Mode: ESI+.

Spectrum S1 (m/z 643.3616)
{"ions": [[331.191, 1000, "C20H27O4+"], [313.180, 818, "C20H25O3+"], [314.183, 138], [332.194, 133], [285.149, 90, "C18H21O3+"], [203.106, 89, "C13H15O2+"], [267.178, 71], [185.095, 64], [285.183, 46, "C19H25O2+"], [219.097, 43], [315.199, 32], [373.199, 30], [333.199, 28], [297.181, 28], [211.117, 28], [286.154, 28], [299.165, 27], [225.123, 26], [248.137, 24], [269.188, 24], [223.144, 23], [198.099, 22], [293.134, 21], [277.140, 21]]}
Result: Composition C40H51O7+; not identified further. This ion alone may not settle the call. Confidence 0.94. tR 294 s.

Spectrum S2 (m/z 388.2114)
{"ions": [[285.185, 1000, "C19H25O2+"], [286.184, 102], [313.188, 93], [224.122, 69], [267.177, 62], [185.101, 55], [235.151, 49], [239.175, 46], [183.120, 44], [369.167, 41], [209.133, 35], [215.151, 35], [306.118, 35], [293.087, 35], [210.153, 34], [248.157, 34], [194.126, 33], [299.117, 33], [263.070, 32], [285.147, 32], [184.074, 31], [185.128, 30], [197.130, 30], [275.085, 29], [263.200, 28], [187.076, 28], [253.192, 28], [220.032, 27]]}
Result: Composition C22H30NO5+; not identified further. Confidence 0.95. tR 295 s.

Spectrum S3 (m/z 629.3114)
{"ions": [[315.159, 1000, "C19H23O4+"], [187.076, 435, "C12H11O2+"], [316.164, 163], [269.154, 139, "C18H21O2+"], [188.080, 55], [213.091, 41, "C14H13O2+"], [227.142, 40], [270.156, 32], [317.165, 26], [199.074, 25], [251.141, 22]]}
Result: Composition C38H45O8+; not identified further. Class: Prenol lipids. Confidence 0.94. tR 299 s.

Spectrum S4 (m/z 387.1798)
{"ions": [[177.090, 1000, "C11H13O2+"], [319.133, 977, "C21H19O3+ (CH8O3 lost)"], [305.114, 536], [304.108, 492, "C20H16O3+•"], [320.142, 433], [289.121, 415, "C20H17O2+ (C2H10O4 lost)"], [351.157, 401, "C22H23O4+ (2 H2O lost)"], [278.129, 384, "C19H18O2+•"], [288.117, 377], [203.109, 347], [189.090, 332, "C12H13O2+"], [309.148, 304, "C20H21O3+ (C2H6O3 lost)"], [215.106, 286, "C14H15O2+"], [321.112, 234, "C20H17O4+ (C2H10O2 lost)"], [179.069, 225], [336.134, 184, "C21H20O4+•"], [205.086, 168, "C12H13O3+"], [193.090, 155], [263.103, 153], [274.095, 147], [191.072, 145], [321.142, 141], [306.123, 134], [231.105, 126], [294.122, 122], [279.135, 120], [335.126, 119], [204.111, 107]]}
Result: Ion C22H27O6+, likely [M+H]+ of C22H26O6; structure open. Confidence 0.94. tR 313 s.
Chance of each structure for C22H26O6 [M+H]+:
- Arctigenin methyl ether, COc1ccc(CC2COC(=O)C2Cc2ccc(OC)c(OC)c2)cc1OC 0.10
- not listed 0.90

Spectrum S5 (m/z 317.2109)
{"ions": [[238.171, 1000, "C18H22+•"], [253.195, 733, "C19H25+ (CH2O2 + H2O lost)"], [223.148, 266, "C17H19+ (C3H10O3 lost)"], [239.175, 213], [254.198, 175], [189.128, 113, "C13H17O+"], [225.164, 101, "C17H21+ (C3H8O3 lost)"], [224.152, 94], [197.132, 83, "C15H17+"], [201.126, 75], [183.118, 75], [211.146, 57], [171.118, 35], [185.134, 33], [198.137, 30], [190.130, 28], [210.141, 26], [271.208, 25], [209.135, 24], [226.170, 22]]}
Result: Ion C20H29O3+, likely [M+H]+ of C20H28O3; structure open. Class: Prenol lipids. Confidence 1.00. tR 331 s.
Chance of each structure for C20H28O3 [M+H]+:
- CC(C)(O)c1ccc2c(c1)CCC1C(C)(C(=O)O)CCCC21C 0.24
- Majusanic acid E, CC(CO)c1ccc2c(c1)CCC1C(C)(C(=O)O)CCCC21C 0.04
- CC(C)c1ccc2c(c1)C(O)CC1C(C)(C(=O)O)CCCC21C 0.04
- not listed 0.68

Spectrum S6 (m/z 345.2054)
{"ions": [[203.106, 1000, "C13H15O2+"], [204.110, 248], [229.123, 214], [285.185, 126, "C19H25O2+ (C2H4O2 lost)"], [267.174, 123, "C19H23O+ (C2H6O3 lost)"], [209.124, 121], [171.086, 121], [254.248, 112], [326.176, 106], [215.109, 94], [199.172, 89], [250.168, 81], [235.160, 75], [268.175, 70], [325.189, 70], [199.104, 70], [339.126, 70], [202.106, 67], [327.121, 67], [184.076, 66], [205.121, 66], [217.135, 65], [190.090, 65], [215.143, 65, "C15H19O+"], [261.164, 64, "C20H21+ (CH8O4 lost)"], [208.118, 62], [243.173, 61, "C17H23O+"], [230.113, 60]]}
Result: Composition C21H29O4+; not identified further. Confidence 0.96. tR 340 s.

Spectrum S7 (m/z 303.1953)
{"ions": [[257.191, 1000, "C18H25O+ (CH2O2 lost)"], [303.194, 529, "precursor"], [199.149, 188], [258.194, 167], [285.185, 135, "C19H25O2+ (H2O lost)"], [214.136, 112, "C15H18O+•"], [239.180, 107, "C18H23+ (CH2O2 + H2O lost)"], [181.053, 95], [201.127, 93, "C14H17O+"], [183.118, 91], [213.163, 91, "C16H21+ (C3H6O3 lost)"], [242.172, 81], [301.103, 79], [187.111, 77, "C13H15O+"], [203.139, 73], [301.175, 65], [189.126, 65, "C13H17O+"], [213.126, 63, "C15H17O+ (C4H10O2 lost)"], [240.177, 57], [243.173, 52, "C17H23O+ (C2H4O2 lost)"], [259.195, 51], [170.108, 48], [201.167, 48], [211.149, 46], [171.124, 45], [249.168, 45], [169.105, 43], [197.135, 41]]}
Result: Ion C19H27O3+, likely [M+H]+ of C19H26O3; structure open. Confidence 0.93. tR 345 s.

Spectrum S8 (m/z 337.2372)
{"ions": [[291.231, 1000, "C19H31O2+ (CH2O2 lost)"], [301.215, 600, "C20H29O2+ (2 H2O lost)"], [255.210, 458, "C19H27+ (CH6O4 lost)"], [283.206, 451, "C20H27O+ (3 H2O lost)"], [273.222, 446, "C19H29O+ (CH2O2 + H2O lost)"], [175.148, 192, "C13H19+"], [209.152, 186], [213.163, 179], [292.232, 169], [235.169, 162, "C15H23O2+"], [203.143, 155, "C14H19O+"], [302.216, 141], [179.106, 106, "C11H15O2+"], [215.181, 105], [245.229, 104], [265.199, 98], [173.132, 93, "C13H17+"], [191.108, 91], [284.207, 87], [249.183, 86], [274.224, 86], [191.142, 85], [217.159, 84, "C15H21O+"], [227.145, 83], [195.135, 78], [221.153, 74, "C14H21O2+"], [256.213, 73], [189.164, 72, "C14H21+"]]}
Result: Ion C20H33O4+, likely [M+H]+ of C20H32O4; structure open. Confidence 0.98. tR 358 s.

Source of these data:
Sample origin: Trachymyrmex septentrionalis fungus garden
MS platform: maXis
Sample: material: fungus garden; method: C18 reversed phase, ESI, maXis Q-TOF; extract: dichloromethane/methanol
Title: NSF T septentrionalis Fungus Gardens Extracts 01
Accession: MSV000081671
